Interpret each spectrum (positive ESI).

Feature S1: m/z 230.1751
(79.0549 4)
(81.0706 6) [C6H9+]
(83.0862 5) [C6H11+]
(93.0705 7) [C7H9+]
(95.0861 7) [C7H11+]
(97.0653 8) [C6H9O+]
(107.0860 10) [C8H11+]
(109.1016 4) [C8H13+]
(111.0809 3)
(111.1173 3)
(121.1014 6) [C9H13+]
(135.1170 38) [C10H15+ (loss of C2H9NO3)]
(145.1013 4) [C11H13+ (loss of CH11NO3)]
(152.1435 17) [C10H18N+ (loss of C2H6O3)]
(153.1275 22) [C10H17O+ (loss of C2H7NO2)]
(163.1120 7) [C11H15O+ (loss of CH9NO2)]
(170.1540 6) [C10H20NO+ (loss of C2H4O2)]
(177.1641 5)
(180.1384 12) [C11H18NO+ (loss of CH6O2)]
(181.1221 3)
(195.1381 4)
(198.1491 100) [C11H20NO2+ (loss of CH4O)]
Assignment: Likely formula C12H23NO3 ([M+H]+, ion C12H24NO3+). Likely class: Fatty Acyls. Elutes at 4.4 min.

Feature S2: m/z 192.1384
(91.0549 4) [C7H7+]
(100.0763 17) [C5H10NO+ (loss of C7H8)]
(109.0655 2)
(119.0495 86) [C8H7O+ (loss of C4H11N)]
(192.1385 100) [precursor]
Assignment: [M+H]+ of C12H17NO: DEET, CCN(CC)C(=O)c1cccc(C)c1. Likely class: Benzene and substituted derivatives. Elutes at 4.5 min.
Chance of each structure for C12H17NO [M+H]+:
DEET, CCN(CC)C(=O)c1cccc(C)c1, p=94%
other, p=6%

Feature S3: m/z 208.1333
(79.0550 2)
(84.9604 16)
(100.0762 10) [C5H10NO+]
(107.0492 2)
(125.9865 4)
(135.0443 88) [C8H7O2+ (loss of C4H11N)]
(143.9969 3)
(208.1334 100) [precursor]
Assignment: Composition C12H18NO2+; not identified further. Likely class: Benzene and substituted derivatives. Elutes at 4.5 min.

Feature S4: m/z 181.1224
(79.0549 17) [C6H7+]
(91.0548 4) [C7H7+ (loss of C4H10O2)]
(93.0704 25) [C7H9+ (loss of C4H8O2)]
(95.0499 3)
(95.0861 2)
(105.0704 23) [C8H9+ (loss of C3H8O2)]
(107.0860 100) [C8H11+ (loss of C3H6O2)]
(116.9723 4)
(121.0652 6) [C8H9O+ (loss of C3H8O)]
(121.1015 97) [C9H13+ (loss of C2H4O2)]
(123.0807 4) [C8H11O+ (loss of C3H6O)]
(125.0599 3)
(131.0858 6) [C10H11+ (loss of CH6O2)]
(135.0805 2)
(135.1170 5) [C10H15+ (loss of CH2O2)]
(139.0755 2)
(149.0598 3)
(149.0962 44) [C10H13O+ (loss of CH4O)]
(163.1118 5) [C11H15O+ (loss of H2O)]
(181.1223 15) [precursor]
Assignment: Composition C11H17O2+; not identified further. Elutes at 4.6 min.

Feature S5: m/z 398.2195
(93.0708 29) [C7H9+]
(95.0859 30) [C7H11+]
(175.1124 29) [C12H15O+]
(211.1124 32) [C15H15O+]
(225.1270 29)
(243.1380 32)
(253.1219 30) [C17H17O2+]
(271.1336 43) [C17H19O3+]
(285.1492 52) [C18H21O3+]
(289.1436 33) [C17H21O4+]
(303.1588 46) [C18H23O4+ (loss of C2H9NO3)]
(313.1435 38) [C19H21O4+ (loss of CH11NO3)]
(317.1756 42) [C19H25O4+ (loss of CH7NO3)]
(321.1705 29) [C18H25O5+ (loss of C2H7NO2)]
(331.1542 72) [C19H23O5+ (loss of CH9NO2)]
(335.1852 29) [C19H27O5+ (loss of CH5NO2)]
(345.1709 37) [C20H25O5+ (loss of 2 H2O + NH3)]
(345.2062 29)
(349.1274 35)
(349.1654 57) [C19H25O6+ (loss of CH7NO)]
(363.1804 100) [C20H27O6+ (loss of H2O + NH3)]
(381.1949 36) [C20H29O7+ (loss of NH3)]
Assignment: Likely formula C20H28O7 ([M+NH4]+, ion C20H32NO7+). Elutes at 4.6 min.

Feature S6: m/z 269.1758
(83.0862 18) [C6H11+]
(105.0703 18) [C8H9+]
(107.0859 25) [C8H11+]
(117.0702 41) [C9H9+]
(121.1015 24) [C9H13+]
(131.0857 59) [C10H11+]
(133.1013 27) [C10H13+]
(135.0806 22) [C9H11O+]
(145.1013 21) [C11H13+]
(149.0601 21)
(149.0963 35) [C10H13O+]
(159.0806 25)
(163.0753 21)
(163.1116 18) [C11H15O+]
(177.0911 53)
(191.1068 100) [C12H15O2+ (loss of C3H10O2)]
(205.0862 23)
(209.1169 30) [C12H17O3+ (loss of C3H8O)]
(219.1018 46)
(233.1538 22) [C15H21O2+ (loss of 2 H2O)]
(237.1122 71)
(251.1639 22) [C15H23O3+ (loss of H2O)]
Assignment: Composition C15H25O4+; not identified further. Elutes at 4.4 min.

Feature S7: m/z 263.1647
(119.0859 14) [C9H11+]
(133.1013 10) [C10H13+]
(135.0806 7) [C9H11O+]
(143.0856 7) [C11H11+]
(147.0806 15) [C10H11O+]
(157.1014 8) [C12H13+]
(159.1170 9) [C12H15+]
(161.0963 16) [C11H13O+]
(171.1170 8) [C13H15+ (loss of C3H8O3)]
(175.1121 8) [C12H15O+ (loss of C4H8O2)]
(179.0704 9) [C10H11O3+ (loss of C6H12)]
(185.1325 8) [C14H17+ (loss of C2H6O3)]
(189.0911 12) [C12H13O2+ (loss of C4H10O)]
(189.1272 8) [C13H17O+ (loss of C3H6O2)]
(203.0705 7)
(203.1070 14) [C13H15O2+ (loss of C3H8O)]
(203.1432 14) [C14H19O+ (loss of C2H4O2)]
(207.1021 7) [C12H15O3+ (loss of C4H8)]
(217.1228 9) [C14H17O2+ (loss of C2H6O)]
(245.1177 15)
(245.1543 16) [C16H21O2+ (loss of H2O)]
(263.1648 100) [precursor]
Assignment: Composition C16H23O3+; not identified further. Elutes at 4.5 min.

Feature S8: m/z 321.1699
(107.0859 27) [C8H11+]
(119.0858 25) [C9H11+]
(145.1014 28) [C11H13+]
(159.1168 29) [C12H15+]
(161.0965 24) [C11H13O+]
(173.0965 25) [C12H13O+]
(187.1120 28) [C13H15O+]
(201.1274 32) [C14H17O+]
(215.1068 28) [C14H15O2+]
(215.1425 26) [C15H19O+]
(229.0848 24)
(229.1220 24) [C15H17O2+ (loss of C3H8O3)]
(243.1020 25) [C15H15O3+ (loss of C3H10O2)]
(243.1382 38) [C16H19O2+ (loss of C2H6O3)]
(257.1548 26) [C17H21O2+ (loss of CH2O2 + H2O)]
(261.1130 30) [C15H17O4+ (loss of C3H8O)]
(261.1482 38) [C16H21O3+ (loss of C2H4O2)]
(275.1655 29) [C17H23O3+ (loss of CH2O2)]
(289.1444 32) [C17H21O4+ (loss of CH4O)]
(303.1605 54) [C18H23O4+ (loss of H2O)]
(303.1968 26)
(321.1703 100) [precursor]
Assignment: Composition C18H25O5+; not identified further. Elutes at 4.5 min.

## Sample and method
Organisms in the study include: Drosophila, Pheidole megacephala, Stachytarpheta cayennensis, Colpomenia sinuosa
Instrument: Q Exactive
Preparation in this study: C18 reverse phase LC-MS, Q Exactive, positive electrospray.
Sample: material: seawater dissolved organic matter; method: C18 reverse phase, positive mode, Q Exactive; extract: methanol (100%); latitude and longitude as deposited: 21.64 N, 158.06 W
Data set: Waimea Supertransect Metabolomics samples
